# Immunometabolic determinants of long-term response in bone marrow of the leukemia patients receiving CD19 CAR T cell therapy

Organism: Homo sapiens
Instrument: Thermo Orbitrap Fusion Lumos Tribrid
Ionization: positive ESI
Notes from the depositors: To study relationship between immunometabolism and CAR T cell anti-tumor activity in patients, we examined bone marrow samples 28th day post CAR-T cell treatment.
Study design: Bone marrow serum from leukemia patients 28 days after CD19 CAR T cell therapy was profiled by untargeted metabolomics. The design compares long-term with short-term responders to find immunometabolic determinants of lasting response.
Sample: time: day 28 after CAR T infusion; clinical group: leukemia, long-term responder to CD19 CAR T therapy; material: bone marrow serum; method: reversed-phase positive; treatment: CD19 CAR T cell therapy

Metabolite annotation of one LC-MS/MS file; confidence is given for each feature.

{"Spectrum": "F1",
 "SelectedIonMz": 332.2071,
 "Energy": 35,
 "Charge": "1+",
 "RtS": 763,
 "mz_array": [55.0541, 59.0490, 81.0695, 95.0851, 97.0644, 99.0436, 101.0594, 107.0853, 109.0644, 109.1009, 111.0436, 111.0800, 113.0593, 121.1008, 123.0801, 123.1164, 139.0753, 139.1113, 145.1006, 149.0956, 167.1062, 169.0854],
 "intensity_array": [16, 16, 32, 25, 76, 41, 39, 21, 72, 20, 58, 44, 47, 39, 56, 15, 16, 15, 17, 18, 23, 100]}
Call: Ion formula C16H30NO6+; adduct and structure open.
Assigned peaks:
55.0541: C4H7+
59.0490: C3H7O+
81.0695: C6H9+
95.0851: C7H11+
97.0644: C6H9O+
99.0436: C5H7O2+
101.0594: C5H9O2+
107.0853: C8H11+
109.0644: C7H9O+
109.1009: C8H13+
111.0436: C6H7O2+
111.0800: C7H11O+
113.0593: C6H9O2+
121.1008: C9H13+
123.0801: C8H11O+
123.1164: C9H15+
139.0753: C8H11O2+
139.1113: C9H15O+
145.1006: C11H13+
149.0956: C10H13O+
167.1062: C10H15O2+
169.0854: C9H13O3+

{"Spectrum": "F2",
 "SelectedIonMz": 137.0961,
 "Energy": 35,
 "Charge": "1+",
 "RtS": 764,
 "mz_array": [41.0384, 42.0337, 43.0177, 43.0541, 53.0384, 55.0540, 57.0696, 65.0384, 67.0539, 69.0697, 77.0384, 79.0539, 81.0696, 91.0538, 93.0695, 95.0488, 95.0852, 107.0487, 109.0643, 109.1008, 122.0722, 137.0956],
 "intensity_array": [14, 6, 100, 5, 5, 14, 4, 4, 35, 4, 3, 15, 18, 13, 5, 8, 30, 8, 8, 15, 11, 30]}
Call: Ion formula C9H13O+; adduct and structure open.
Assigned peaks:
41.0384: C3H5+
43.0177: C2H3O+
43.0541: C3H7+
53.0384: C4H5+
55.0540: C4H7+
57.0696: C4H9+
65.0384: C5H5+
67.0539: C5H7+
69.0697: C5H9+
79.0539: C6H7+
81.0696: C6H9+
91.0538: C7H7+
93.0695: C7H9+
95.0488: C6H7O+
95.0852: C7H11+
107.0487: C7H7O+
109.0643: C7H9O+
109.1008: C8H13+
122.0722: C8H10O+•
137.0956: precursor

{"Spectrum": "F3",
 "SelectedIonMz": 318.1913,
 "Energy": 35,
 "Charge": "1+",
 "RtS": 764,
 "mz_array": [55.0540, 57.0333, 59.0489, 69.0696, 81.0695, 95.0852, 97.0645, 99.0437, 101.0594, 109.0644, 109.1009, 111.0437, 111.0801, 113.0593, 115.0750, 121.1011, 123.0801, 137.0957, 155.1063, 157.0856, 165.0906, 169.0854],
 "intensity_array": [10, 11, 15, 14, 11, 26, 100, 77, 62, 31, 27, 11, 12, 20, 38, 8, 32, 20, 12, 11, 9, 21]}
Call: Ion formula C15H28NO6+; adduct and structure open.
Assigned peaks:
55.0540: C4H7+
57.0333: C3H5O+
59.0489: C3H7O+
69.0696: C5H9+
81.0695: C6H9+
95.0852: C7H11+
97.0645: C6H9O+
99.0437: C5H7O2+
101.0594: C5H9O2+
109.0644: C7H9O+
109.1009: C8H13+
111.0437: C6H7O2+
111.0801: C7H11O+
113.0593: C6H9O2+
115.0750: C6H11O2+
121.1011: C9H13+
123.0801: C8H11O+
137.0957: C9H13O+
155.1063: C9H15O2+
157.0856: C8H13O3+
165.0906: C10H13O2+
169.0854: C9H13O3+

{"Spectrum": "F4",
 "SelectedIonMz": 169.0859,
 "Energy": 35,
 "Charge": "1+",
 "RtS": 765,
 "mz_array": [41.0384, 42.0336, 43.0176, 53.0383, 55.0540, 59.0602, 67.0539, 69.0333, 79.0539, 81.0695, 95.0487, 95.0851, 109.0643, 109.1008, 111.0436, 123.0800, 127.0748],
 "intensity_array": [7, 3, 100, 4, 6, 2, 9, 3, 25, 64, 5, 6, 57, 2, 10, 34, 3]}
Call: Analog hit: 4-hydroxy-3,5,6-trimethyl-2H-pyran-2-one | Cc1oc(=O)c(C)c(O)c1C | [M+H]+ | delta +14.0157 | +CH2. Likely C9H12O3, observed as [M+H]+. Most simply one more CH2 (methylated form or homolog), position undetermined. The link is tentative. Co-elutes with F1, which gives this ion as a fragment: possibly formed in the source.
Assigned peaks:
41.0384: C3H5+
43.0176: C2H3O+
53.0383: C4H5+
55.0540: C4H7+
67.0539: C5H7+
69.0333: C4H5O+
79.0539: C6H7+
81.0695: C6H9+
95.0487: C6H7O+
95.0851: C7H11+
109.0643: C7H9O+
123.0800: C8H11O+
127.0748: C7H11O2+

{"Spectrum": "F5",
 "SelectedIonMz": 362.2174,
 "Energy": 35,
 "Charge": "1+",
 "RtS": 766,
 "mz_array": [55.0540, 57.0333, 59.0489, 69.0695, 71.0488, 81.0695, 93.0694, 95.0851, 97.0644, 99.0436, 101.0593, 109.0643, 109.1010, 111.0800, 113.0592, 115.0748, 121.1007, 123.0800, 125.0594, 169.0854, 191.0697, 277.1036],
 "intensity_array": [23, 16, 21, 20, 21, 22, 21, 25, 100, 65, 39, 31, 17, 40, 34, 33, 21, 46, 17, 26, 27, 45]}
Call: Ion formula C17H32NO7+; adduct and structure open.
Assigned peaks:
55.0540: C4H7+
57.0333: C3H5O+
59.0489: C3H7O+
69.0695: C5H9+
71.0488: C4H7O+
81.0695: C6H9+
93.0694: C7H9+
95.0851: C7H11+
97.0644: C6H9O+
99.0436: C5H7O2+
101.0593: C5H9O2+
109.0643: C7H9O+
109.1010: C8H13+
111.0800: C7H11O+
113.0592: C6H9O2+
115.0748: C6H11O2+
121.1007: C9H13+
123.0800: C8H11O+
125.0594: C7H9O2+
169.0854: C9H13O3+
191.0697: C11H11O3+

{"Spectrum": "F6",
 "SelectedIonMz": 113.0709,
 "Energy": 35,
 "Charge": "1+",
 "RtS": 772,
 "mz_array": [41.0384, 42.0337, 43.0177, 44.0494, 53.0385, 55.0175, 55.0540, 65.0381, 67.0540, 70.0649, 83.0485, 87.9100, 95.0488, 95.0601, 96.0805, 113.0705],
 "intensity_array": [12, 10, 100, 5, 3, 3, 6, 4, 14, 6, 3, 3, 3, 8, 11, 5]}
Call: Ion formula C5H9N2O+; adduct and structure open.
Assigned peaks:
41.0384: C3H5+
42.0337: C2H4N+
43.0177: C2H3O+
44.0494: C2H6N+
55.0540: C4H7+
70.0649: C4H8N+
95.0601: C5H7N2+
113.0705: precursor

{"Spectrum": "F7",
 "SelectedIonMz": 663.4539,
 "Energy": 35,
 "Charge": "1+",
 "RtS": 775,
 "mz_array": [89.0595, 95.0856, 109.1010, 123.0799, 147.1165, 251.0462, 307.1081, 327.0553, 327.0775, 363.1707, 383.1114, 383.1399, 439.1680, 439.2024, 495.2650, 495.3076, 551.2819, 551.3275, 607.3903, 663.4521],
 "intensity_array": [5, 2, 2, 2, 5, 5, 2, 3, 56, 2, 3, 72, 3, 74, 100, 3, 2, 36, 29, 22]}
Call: Not annotated.

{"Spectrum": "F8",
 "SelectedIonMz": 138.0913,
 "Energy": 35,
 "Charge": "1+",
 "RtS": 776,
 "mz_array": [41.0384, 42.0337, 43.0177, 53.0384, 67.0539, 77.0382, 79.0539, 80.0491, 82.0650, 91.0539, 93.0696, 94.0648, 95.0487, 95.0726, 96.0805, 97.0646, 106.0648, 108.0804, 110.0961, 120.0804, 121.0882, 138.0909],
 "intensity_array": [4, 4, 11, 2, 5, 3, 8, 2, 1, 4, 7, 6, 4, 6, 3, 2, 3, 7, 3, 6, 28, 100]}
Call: Ion formula C8H12NO+; adduct and structure open.
Assigned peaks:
41.0384: C3H5+
42.0337: C2H4N+
43.0177: C2H3O+
53.0384: C4H5+
67.0539: C5H7+
77.0382: C6H5+
79.0539: C6H7+
80.0491: C5H6N+
82.0650: C5H8N+
91.0539: C7H7+
93.0696: C7H9+
94.0648: C6H8N+
95.0487: C6H7O+
96.0805: C6H10N+
97.0646: C6H9O+
106.0648: C7H8N+
108.0804: C7H10N+
110.0961: C7H12N+
120.0804: C8H10N+
121.0882: C8H11N+•
138.0909: precursor

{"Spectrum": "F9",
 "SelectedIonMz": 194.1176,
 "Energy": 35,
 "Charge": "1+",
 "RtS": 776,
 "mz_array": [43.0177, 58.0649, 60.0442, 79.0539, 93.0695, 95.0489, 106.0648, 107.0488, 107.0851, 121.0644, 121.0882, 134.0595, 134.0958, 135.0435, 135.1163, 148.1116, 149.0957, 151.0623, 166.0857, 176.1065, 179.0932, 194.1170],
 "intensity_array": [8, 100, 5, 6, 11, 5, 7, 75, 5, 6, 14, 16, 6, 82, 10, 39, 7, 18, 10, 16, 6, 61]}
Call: Ion formula C11H16NO2+; adduct and structure open.
Assigned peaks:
43.0177: C2H3O+
58.0649: C3H8N+
60.0442: C2H6NO+
79.0539: C6H7+
93.0695: C7H9+
95.0489: C6H7O+
106.0648: C7H8N+
107.0488: C7H7O+
107.0851: C8H11+
121.0644: C8H9O+
121.0882: C8H11N+•
134.0595: C8H8NO+
134.0958: C9H12N+
135.0435: C8H7O2+
135.1163: C10H15+
148.1116: C10H14N+
149.0957: C10H13O+
151.0623: C8H9NO2+•
166.0857: C9H12NO2+
176.1065: C11H14NO+
194.1170: precursor
Ranked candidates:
C[N+](C)(C)CC(=O)c1ccc(O)cc1 as [M]+ (in silico), p=0.07
(4-carboxyphenyl)methyl-trimethylazanium, C[N+](C)(C)Cc1ccc(C(=O)O)cc1 as [M]+, p=0.06
2-phenyl-2-(trimethylazaniumyl)acetate, C[N+](C)(C)C(C(=O)[O-])c1ccccc1 as [M+H]+, p=0.04
isoproterenol, CC(C)NCC(O)c1ccc(O)c(O)c1 as [M+H-H2O]+, p=0.03
something else, p=0.80

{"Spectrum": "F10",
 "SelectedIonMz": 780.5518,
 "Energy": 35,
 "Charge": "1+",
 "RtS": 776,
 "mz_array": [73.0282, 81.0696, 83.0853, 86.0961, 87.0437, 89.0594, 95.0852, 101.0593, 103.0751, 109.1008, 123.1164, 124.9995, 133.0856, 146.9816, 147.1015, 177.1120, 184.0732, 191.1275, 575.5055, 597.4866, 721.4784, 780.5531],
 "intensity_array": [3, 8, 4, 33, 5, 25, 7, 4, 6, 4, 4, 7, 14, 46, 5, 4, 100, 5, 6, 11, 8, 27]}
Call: Ion formula C42H80NNaO8P+; adduct and structure open. Class: Glycerophospholipids. This ion alone may not settle the call.
Assigned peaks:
81.0696: C6H9+
86.0961: C5H12N+
87.0437: C4H7O2+
95.0852: C7H11+
103.0751: C5H11O2+
146.9816: C2H5NaO4P+
147.1015: C7H15O3+
191.1275: C9H19O4+
597.4866: C39H65O4+
780.5531: precursor

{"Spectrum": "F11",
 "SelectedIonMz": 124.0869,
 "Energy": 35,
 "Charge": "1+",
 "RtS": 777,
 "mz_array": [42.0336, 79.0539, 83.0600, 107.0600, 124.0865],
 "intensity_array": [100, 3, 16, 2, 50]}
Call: Ion formula C6H10N3+; adduct and structure open.
Assigned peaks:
42.0336: C2H4N+
83.0600: C4H7N2+
124.0865: precursor

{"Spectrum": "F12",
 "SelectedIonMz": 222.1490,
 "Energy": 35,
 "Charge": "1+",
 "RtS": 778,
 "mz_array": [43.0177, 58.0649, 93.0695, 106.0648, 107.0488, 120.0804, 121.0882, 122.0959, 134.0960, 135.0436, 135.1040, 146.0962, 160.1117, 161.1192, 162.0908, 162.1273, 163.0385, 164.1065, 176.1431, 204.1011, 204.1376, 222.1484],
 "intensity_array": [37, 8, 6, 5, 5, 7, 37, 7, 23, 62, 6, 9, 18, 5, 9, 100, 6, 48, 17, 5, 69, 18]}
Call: Ion formula C13H20NO2+; adduct and structure open. Class: Pyridines and derivatives.
Assigned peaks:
43.0177: C2H3O+
58.0649: C3H8N+
93.0695: C7H9+
106.0648: C7H8N+
107.0488: C7H7O+
120.0804: C8H10N+
121.0882: C8H11N+•
122.0959: C8H12N+
134.0960: C9H12N+
135.0436: C8H7O2+
146.0962: C10H12N+
160.1117: C11H14N+
162.0908: C10H12NO+
162.1273: C11H16N+
164.1065: C10H14NO+
176.1431: C12H18N+
204.1376: C13H18NO+
222.1484: precursor
